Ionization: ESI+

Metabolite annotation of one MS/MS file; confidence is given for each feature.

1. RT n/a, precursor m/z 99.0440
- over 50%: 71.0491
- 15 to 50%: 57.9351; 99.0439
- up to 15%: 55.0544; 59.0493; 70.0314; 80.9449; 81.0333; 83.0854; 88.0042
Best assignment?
Fragment formulas: 71.0491 C4H7O+, 55.0544 C4H7+. Ion formula C5H7O2+; adduct and structure open. (p = 1.00).
Possible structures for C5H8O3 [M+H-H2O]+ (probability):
Levulinic acid, CC(=O)CCC(=O)O (11%)
other (89%)

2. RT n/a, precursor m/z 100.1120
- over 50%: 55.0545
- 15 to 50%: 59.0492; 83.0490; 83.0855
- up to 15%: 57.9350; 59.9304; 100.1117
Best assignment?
Ion formula C6H14N+; adduct and structure open. Likely class: Organonitrogen compounds. (p = 1.00)

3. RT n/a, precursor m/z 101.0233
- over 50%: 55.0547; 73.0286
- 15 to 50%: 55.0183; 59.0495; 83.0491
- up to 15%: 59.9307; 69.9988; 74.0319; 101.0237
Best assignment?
Main product ions: 73.0286 C3H5O2+, 55.0183 C3H3O+. Ion formula C4H5O3+; adduct and structure open. (p = 0.99).
Possible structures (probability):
Succinic acid, O=C(O)CCC(=O)O as [M+H-H2O]+ (30%)
Succinic anhydride, O=C1CCC(=O)O1 as [M+H]+ (9%)
other (61%)

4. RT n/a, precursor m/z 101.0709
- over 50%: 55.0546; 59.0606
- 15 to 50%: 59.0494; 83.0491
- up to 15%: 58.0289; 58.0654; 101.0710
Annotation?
Main product ions: 59.0606 C2H7N2+, 59.0494 C3H7O+, 58.0289 C2H4NO+. Likely formula C4H8N2O ([M+H]+, ion C4H9N2O+). (p = 0.96).
Possible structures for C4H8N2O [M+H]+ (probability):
N'-ethenylacetohydrazide, C=CNNC(C)=O (11%)
other (89%)

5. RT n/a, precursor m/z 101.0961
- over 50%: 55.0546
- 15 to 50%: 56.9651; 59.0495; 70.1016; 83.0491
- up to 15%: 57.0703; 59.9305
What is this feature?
Assigned ions: 59.0495 C3H7O+, 55.0546 C4H7+. Likely formula C6H12O ([M+H]+, ion C6H13O+). (p = 0.95).
Possible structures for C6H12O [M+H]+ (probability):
3-Hexen-1-ol, CCC=CCCO (27%)
1-hexen-3-ol, C=CC(O)CCC (7%)
Methyl isobutyl ketone, CC(=O)CC(C)C (6%)
3-Methyl-1-penten-3-ol, C=CC(C)(O)CC (5%)
other (55%)

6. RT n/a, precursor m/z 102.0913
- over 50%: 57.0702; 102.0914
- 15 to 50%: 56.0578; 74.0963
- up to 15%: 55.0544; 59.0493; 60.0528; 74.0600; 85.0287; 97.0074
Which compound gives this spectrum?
Main product ions: 74.0963 C4H12N+, 74.0600 C3H8NO+, 57.0702 C4H9+, 55.0544 C4H7+. Ion formula C5H12NO+; adduct and structure open. (p = 1.00)

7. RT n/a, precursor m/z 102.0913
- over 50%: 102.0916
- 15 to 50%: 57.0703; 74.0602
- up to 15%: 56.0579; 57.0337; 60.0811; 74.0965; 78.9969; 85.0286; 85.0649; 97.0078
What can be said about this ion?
Peaks explained: 85.0649 C5H9O+, 74.0965 C4H12N+, 74.0602 C3H8NO+, 57.0703 C4H9+, 57.0337 C3H5O+. Ion formula C5H12NO+; adduct and structure open. Likely class: Fatty Acyls. (p = 1.00)

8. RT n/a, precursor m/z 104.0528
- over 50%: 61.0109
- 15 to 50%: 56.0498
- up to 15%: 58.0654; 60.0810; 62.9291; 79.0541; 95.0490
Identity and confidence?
Fragment formulas: 61.0109 C2H5S+, 60.0810 C3H10N+, 58.0654 C3H8N+, 56.0498 C3H6N+. Likely formula C4H9NS ([M+H]+, ion C4H10NS+). (p = 0.97).
Possible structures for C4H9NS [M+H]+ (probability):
CSCCC=N (in silico) (15%)
1-(methylsulfanylmethyl)aziridine, CSCN1CC1 (8%)
N-(methylsulfanylmethyl)ethenamine, C=CNCSC (7%)
other (70%)

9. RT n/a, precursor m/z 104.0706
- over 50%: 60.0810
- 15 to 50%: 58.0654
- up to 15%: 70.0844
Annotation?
Fragments: 60.0810 C3H10N+, 58.0654 C3H8N+. Likely formula C4H9NO2 ([M+H]+, ion C4H10NO2+). (p = 0.97).
Possible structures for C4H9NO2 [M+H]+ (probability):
N-Ethylglycine, CCNCC(=O)O (30%)
propylcarbamic acid, CCCNC(=O)O (7%)
2-(dimethylamino)-2-hydroxyacetaldehyde, CN(C)C(O)C=O (6%)
other (57%)

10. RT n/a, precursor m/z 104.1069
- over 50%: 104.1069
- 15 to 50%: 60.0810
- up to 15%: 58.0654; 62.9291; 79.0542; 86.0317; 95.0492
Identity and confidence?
Assigned ions: 60.0810 C3H10N+, 58.0654 C3H8N+. [M]+ of C5H14NO: Choline, C[N+](C)(C)CCO. (p = 0.91).
Possible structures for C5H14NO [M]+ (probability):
Choline, C[N+](C)(C)CCO (91%)
other (9%)

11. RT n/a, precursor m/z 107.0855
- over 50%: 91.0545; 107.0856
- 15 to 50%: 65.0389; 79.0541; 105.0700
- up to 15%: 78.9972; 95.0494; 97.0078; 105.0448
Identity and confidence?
Ion formula C8H11+; adduct and structure open. (p = 1.00)

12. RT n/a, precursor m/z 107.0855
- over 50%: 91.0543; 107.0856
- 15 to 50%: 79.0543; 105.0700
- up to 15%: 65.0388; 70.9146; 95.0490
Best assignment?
Fragment formulas: 91.0543 C7H7+, 79.0543 C6H7+, 65.0388 C5H5+. Ion formula C8H11+; adduct and structure open. (p = 1.00).
Possible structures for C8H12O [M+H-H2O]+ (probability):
2,5-dimethylcyclohexa-2,4-dien-1-ol, CC1=CC=C(C)C(O)C1 (7%)
1,5-dimethylcyclohexa-2,4-dien-1-ol, CC1=CC=CC(C)(O)C1 (6%)
1,4-dimethylcyclohexa-2,4-dien-1-ol, CC1=CCC(C)(O)C=C1 (5%)
other (82%)
